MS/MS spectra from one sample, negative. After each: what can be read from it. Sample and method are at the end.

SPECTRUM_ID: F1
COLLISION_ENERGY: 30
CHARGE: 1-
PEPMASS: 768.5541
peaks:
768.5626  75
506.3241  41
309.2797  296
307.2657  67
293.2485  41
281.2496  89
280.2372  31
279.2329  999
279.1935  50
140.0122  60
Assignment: Level 3: PE 18:2_20:1 | C43H80NO8P | [M-H]-. RT = 874 s.
Peak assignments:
  140.0122: C2H7NO4P-
  279.2329: C18H31O2-
  293.2485: C19H33O2-
  309.2797: C20H37O2-
  506.3241: C25H49NO7P-
  768.5626: precursor

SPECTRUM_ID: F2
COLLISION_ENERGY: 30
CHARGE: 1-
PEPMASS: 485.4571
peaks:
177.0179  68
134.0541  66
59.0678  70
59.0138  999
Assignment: Composition C30H61O4-; not identified further. RT = 950 s.
Peak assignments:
  59.0138: C2H3O2-

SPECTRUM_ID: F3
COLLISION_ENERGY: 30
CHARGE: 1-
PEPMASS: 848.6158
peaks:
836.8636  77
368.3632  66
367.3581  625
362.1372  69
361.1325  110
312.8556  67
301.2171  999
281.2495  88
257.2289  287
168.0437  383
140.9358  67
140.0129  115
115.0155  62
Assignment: Lipid: PE 20:5_24:0 (C49H88NO8P, [M-H]-). RT = 1060 s.
Peak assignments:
  168.0437: C4H11NO4P-
  281.2495: C18H33O2-
  301.2171: C20H29O2-
  362.1372: C15H25NO7P-
  367.3581: C24H47O2-

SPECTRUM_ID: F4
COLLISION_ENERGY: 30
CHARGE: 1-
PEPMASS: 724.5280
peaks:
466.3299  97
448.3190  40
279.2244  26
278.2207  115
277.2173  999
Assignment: C41H75NO7P-; most likely C41H76NO7P as [M-H]-. No structure assigned. Class: Glycerophospholipids. RT = 872 s.
Peak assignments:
  277.2173: C18H29O2-
  448.3190: C23H47NO5P-
  466.3299: C23H49NO6P-

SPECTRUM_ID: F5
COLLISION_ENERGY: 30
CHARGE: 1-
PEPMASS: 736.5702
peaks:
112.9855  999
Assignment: Composition C41H79NNaO8-; not identified further. Another ion of the same compound would help confirm this. RT = 1031 s.
Peak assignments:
  112.9855: C2H2NaO4-

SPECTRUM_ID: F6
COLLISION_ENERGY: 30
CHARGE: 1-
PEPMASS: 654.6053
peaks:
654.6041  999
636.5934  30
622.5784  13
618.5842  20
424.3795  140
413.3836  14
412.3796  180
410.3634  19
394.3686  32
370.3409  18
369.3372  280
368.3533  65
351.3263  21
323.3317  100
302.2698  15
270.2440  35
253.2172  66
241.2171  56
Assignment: C40H80NO5-; most likely C40H81NO5 as [M-H]-. No structure assigned. Class: Sphingolipids. RT = 1038 s.
Peak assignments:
  241.2171: C15H29O2-
  253.2172: C16H29O2-
  270.2440: C16H32NO2-
  302.2698: C17H36NO3-
  323.3317: C22H43O-
  351.3263: C23H43O2-
  368.3533: C23H46NO2-
  369.3372: C23H45O3-
  394.3686: C25H48NO2-
  410.3634: C25H48NO3-
  412.3796: C25H50NO3-
  424.3795: C26H50NO3-
  618.5842: C40H76NO3-
  622.5784: C39H76NO4-
  636.5934: C40H78NO4-
  654.6041: precursor

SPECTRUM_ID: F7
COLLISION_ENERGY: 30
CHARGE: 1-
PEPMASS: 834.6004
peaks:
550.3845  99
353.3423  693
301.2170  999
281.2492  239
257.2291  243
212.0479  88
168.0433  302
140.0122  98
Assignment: PE 20:5_23:0, C48H86NO8P, [M-H]-; phosphatidylethanolamine by its class-specific fragments. RT = 1028 s.
Peak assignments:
  140.0122: C2H7NO4P-
  168.0433: C4H11NO4P-
  212.0479: C9H11NO3P-
  281.2492: C18H33O2-
  301.2170: C20H29O2-
  353.3423: C23H45O2-

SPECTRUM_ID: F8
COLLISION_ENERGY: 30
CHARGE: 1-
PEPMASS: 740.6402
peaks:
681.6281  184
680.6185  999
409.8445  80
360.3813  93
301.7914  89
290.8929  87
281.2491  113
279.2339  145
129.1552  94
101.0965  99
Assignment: C44H86NO7-; most likely C42H83NO5 as [M+CH3COO]-. No structure assigned. Class: Sphingolipids. RT = 1015 s.
Peak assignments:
  101.0965: C6H13O-
  281.2491: C18H33O2-
  680.6185: C42H82NO5-

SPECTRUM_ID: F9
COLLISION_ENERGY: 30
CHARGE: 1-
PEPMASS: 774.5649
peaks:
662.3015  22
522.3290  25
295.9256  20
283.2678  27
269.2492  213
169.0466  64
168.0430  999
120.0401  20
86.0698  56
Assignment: Composition C42H81NO9P-; not identified further. Class: Glycerophospholipids. Another ion of the same compound would help confirm this. RT = 913 s.
Peak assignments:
  168.0430: C4H11NO4P-
  269.2492: C17H33O2-

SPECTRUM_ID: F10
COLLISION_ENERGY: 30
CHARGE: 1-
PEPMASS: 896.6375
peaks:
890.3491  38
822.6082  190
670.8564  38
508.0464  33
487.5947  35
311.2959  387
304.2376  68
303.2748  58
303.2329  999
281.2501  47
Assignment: C50H91NO10P-; most likely C48H88NO8P as [M+CH3COO]-. No structure assigned. RT = 909 s.
Peak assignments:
  303.2329: C20H31O2-
  311.2959: C20H39O2-

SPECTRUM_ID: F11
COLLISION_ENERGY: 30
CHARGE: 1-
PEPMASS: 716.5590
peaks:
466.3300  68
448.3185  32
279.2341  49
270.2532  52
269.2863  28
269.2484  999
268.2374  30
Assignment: Lipid PE O-35:1 (C40H80NO7P, [M-H]-); chains and positions are not fixed. RT = 1028 s.
Peak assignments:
  269.2484: C17H33O2-
  466.3300: C23H49NO6P-

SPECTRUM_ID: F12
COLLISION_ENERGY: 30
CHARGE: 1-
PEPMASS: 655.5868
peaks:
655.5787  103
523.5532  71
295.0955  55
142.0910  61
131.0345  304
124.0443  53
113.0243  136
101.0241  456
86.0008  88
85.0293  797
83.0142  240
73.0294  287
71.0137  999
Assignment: Tentative composition C40H79O6-. Another ion of the same compound would help confirm this. RT = 915 s.
Peak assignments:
  71.0137: C3H3O2-
  73.0294: C3H5O2-
  83.0142: C4H3O2-
  85.0293: C4H5O2-
  101.0241: C4H5O3-
  113.0243: C5H5O3-
  131.0345: C5H7O4-

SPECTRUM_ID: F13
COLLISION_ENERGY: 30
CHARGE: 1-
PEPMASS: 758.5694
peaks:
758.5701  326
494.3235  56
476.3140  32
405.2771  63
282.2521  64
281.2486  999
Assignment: Composition C42H81NO8P-; not identified further. RT = 875 s.
Peak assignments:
  281.2486: C18H33O2-
  405.2771: C21H42O5P-
  758.5701: precursor

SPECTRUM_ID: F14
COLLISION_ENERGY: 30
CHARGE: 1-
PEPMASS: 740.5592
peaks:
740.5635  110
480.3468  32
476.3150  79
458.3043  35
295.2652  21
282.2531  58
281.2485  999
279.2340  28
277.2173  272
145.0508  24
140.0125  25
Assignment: Tentative composition C42H79NO7P-. RT = 946 s.
Peak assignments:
  277.2173: C18H29O2-
  281.2485: C18H33O2-
  476.3150: C24H47NO6P-
  740.5635: precursor

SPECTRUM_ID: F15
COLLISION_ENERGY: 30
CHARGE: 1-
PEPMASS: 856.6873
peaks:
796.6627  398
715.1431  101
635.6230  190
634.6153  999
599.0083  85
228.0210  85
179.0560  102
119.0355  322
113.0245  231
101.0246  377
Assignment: C49H94NO10-; most likely C47H91NO8 as [M+CH3COO]-. No structure assigned. RT = 1061 s.
Peak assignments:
  101.0246: C4H5O3-
  113.0245: C5H5O3-
  119.0355: C4H7O4-
  179.0560: C6H11O6-
  634.6153: C41H80NO3-

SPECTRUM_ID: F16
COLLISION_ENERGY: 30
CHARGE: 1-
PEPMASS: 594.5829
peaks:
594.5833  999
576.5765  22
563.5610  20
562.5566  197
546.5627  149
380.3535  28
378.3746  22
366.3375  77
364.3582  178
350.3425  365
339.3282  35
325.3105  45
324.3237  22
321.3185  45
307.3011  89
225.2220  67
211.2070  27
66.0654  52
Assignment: Composition C38H76NO3-; not identified further. Class: Sphingolipids. RT = 1060 s.
Peak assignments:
  211.2070: C14H27O-
  225.2220: C15H29O-
  307.3011: C21H39O-
  325.3105: C21H41O2-
  350.3425: C23H44NO-
  364.3582: C24H46NO-
  366.3375: C23H44NO2-
  378.3746: C25H48NO-
  380.3535: C24H46NO2-
  546.5627: C37H72NO-
  562.5566: C37H72NO2-
  594.5833: precursor

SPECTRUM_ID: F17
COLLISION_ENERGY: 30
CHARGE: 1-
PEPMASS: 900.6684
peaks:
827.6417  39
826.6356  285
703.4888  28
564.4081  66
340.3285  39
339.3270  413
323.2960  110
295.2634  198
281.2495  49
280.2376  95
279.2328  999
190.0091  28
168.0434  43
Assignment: PC 18:2_22:0, C48H92NO8P, [M+CH3COO]-; phosphatidylcholine by its class-specific fragments. RT = 1031 s.
Peak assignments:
  168.0434: C4H11NO4P-
  279.2328: C18H31O2-
  281.2495: C18H33O2-
  295.2634: C19H35O2-
  323.2960: C21H39O2-
  339.3270: C22H43O2-

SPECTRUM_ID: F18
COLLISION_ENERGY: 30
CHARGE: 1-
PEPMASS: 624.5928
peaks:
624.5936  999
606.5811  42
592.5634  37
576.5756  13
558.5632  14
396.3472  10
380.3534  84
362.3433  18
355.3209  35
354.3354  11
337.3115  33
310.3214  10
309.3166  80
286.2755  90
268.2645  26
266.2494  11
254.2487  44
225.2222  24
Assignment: Composition C39H78NO4-; not identified further. Class: Sphingolipids. RT = 1062 s.
Peak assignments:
  225.2222: C15H29O-
  254.2487: C16H32NO-
  266.2494: C17H32NO-
  268.2645: C17H34NO-
  286.2755: C17H36NO2-
  309.3166: C21H41O-
  337.3115: C22H41O2-
  355.3209: C22H43O3-
  380.3534: C24H46NO2-
  396.3472: C24H46NO3-
  558.5632: C38H72NO-
  624.5936: precursor

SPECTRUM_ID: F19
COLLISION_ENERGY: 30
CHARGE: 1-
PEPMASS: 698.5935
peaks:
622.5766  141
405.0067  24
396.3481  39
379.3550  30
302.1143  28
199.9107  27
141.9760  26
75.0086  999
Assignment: Tentative composition C41H80NO7-. RT = 1033 s.
Peak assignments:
  75.0086: C2H3O3-
  622.5766: C39H76NO4-

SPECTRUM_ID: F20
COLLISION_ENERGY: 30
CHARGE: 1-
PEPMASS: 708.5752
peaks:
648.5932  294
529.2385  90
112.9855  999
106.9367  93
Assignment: Composition C40H77F3NO5-; not identified further. Class: Sphingolipids. Another ion of the same compound would help confirm this. RT = 1060 s.
Peak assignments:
  112.9855: C2F3O2-

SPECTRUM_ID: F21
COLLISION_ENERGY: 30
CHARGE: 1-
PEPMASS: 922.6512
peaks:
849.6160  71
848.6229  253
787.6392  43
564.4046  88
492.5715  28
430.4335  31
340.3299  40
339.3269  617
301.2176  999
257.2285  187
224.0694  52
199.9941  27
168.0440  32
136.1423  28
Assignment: Composition C52H93NO10P-; not identified further. Class: Glycerophospholipids. RT = 967 s.
Peak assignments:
  224.0694: C7H15NO5P-
  257.2285: C19H29-
  301.2176: C20H29O2-
  339.3269: C22H43O2-
  564.4046: C29H59NO7P-
  787.6392: C49H88O5P-

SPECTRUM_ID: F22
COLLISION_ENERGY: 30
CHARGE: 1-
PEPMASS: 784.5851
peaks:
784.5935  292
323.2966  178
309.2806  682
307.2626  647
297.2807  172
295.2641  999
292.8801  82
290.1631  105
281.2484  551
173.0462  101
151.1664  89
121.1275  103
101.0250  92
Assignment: C44H83NO8P-; most likely C44H84NO8P as [M-H]-. No structure assigned. Class: Glycerophospholipids. RT = 990 s.
Peak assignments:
  101.0250: C4H5O3-
  173.0462: C7H9O5-
  281.2484: C18H33O2-
  295.2641: C19H35O2-
  297.2807: C19H37O2-
  309.2806: C20H37O2-
  784.5935: precursor

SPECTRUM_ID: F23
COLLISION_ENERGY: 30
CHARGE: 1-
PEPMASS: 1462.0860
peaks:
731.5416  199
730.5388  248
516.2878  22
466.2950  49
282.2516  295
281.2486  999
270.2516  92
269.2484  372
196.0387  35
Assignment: Composition C80H155N2O16P2-; not identified further. Class: Glycerophospholipids. Another ion of the same compound would help confirm this. RT = 877 s.
Peak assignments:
  269.2484: C17H33O2-
  281.2486: C18H33O2-

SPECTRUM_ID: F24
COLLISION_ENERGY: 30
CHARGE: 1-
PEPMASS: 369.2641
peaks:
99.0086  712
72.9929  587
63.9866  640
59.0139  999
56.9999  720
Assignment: Composition C21H37O5-; not identified further. RT = 1012 s.
Peak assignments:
  59.0139: C2H3O2-
  72.9929: C2HO3-
  99.0086: C4H3O3-

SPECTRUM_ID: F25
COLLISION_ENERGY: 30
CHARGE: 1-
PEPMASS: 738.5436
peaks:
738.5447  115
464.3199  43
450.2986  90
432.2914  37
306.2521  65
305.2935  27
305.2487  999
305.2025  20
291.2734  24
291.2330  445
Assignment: C42H77NO7P-; most likely C42H78NO7P as [M-H]-. No structure assigned. RT = 904 s.
Peak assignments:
  291.2330: C19H31O2-
  305.2487: C20H33O2-
  450.2986: C22H45NO6P-
  738.5447: precursor

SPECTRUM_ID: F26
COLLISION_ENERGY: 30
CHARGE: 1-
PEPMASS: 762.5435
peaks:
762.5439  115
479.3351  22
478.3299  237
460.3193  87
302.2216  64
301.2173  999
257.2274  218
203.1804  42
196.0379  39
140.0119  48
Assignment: Composition C44H77NO7P-; not identified further. Class: Glycerophospholipids. RT = 892 s.
Peak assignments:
  140.0119: C2H7NO4P-
  203.1804: C15H23-
  257.2274: C19H29-
  301.2173: C20H29O2-
  460.3193: C24H47NO5P-
  478.3299: C24H49NO6P-
  762.5439: precursor

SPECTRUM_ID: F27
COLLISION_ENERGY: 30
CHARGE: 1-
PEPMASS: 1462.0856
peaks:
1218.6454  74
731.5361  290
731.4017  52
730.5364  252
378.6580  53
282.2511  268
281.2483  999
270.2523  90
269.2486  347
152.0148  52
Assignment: Lipid PE 35:1 (C40H78NO8P, [2M-H]-); chains and positions are not fixed. Another ion of the same compound would help confirm this. RT = 899 s.
Peak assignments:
  269.2486: C17H33O2-
  281.2483: C18H33O2-

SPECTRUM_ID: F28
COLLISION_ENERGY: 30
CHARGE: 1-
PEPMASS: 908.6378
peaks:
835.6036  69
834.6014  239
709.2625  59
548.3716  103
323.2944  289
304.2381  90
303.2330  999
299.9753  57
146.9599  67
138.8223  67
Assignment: Lipid: PC 20:4_21:1 (C49H88NO8P, [M+CH3COO]-). RT = 872 s.
Peak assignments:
  303.2330: C20H31O2-
  548.3716: C28H55NO7P-
  834.6014: C48H85NO8P-

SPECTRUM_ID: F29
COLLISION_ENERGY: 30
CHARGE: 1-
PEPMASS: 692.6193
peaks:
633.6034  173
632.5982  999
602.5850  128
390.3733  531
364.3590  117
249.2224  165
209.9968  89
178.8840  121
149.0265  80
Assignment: C43H82NO5-; most likely C41H79NO3 as [M+CH3COO]-. No structure assigned. Class: Sphingolipids. RT = 1062 s.
Peak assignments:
  249.2224: C17H29O-
  364.3590: C24H46NO-
  390.3733: C26H48NO-
  632.5982: C41H78NO3-

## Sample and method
Organism: Caenorhabditis elegans
MS platform: Thermo Orbitrap ID-X Tribrid
Preparation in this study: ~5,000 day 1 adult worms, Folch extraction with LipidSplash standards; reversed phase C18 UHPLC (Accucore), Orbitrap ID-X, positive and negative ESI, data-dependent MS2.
Material: whole worms (day 1 adults)
Time: day 1 adult
Method: negative mode lipidomics, C18
Medium: NGM plates with OP50, 51 mM NaCl
Genotype: wild type
Project: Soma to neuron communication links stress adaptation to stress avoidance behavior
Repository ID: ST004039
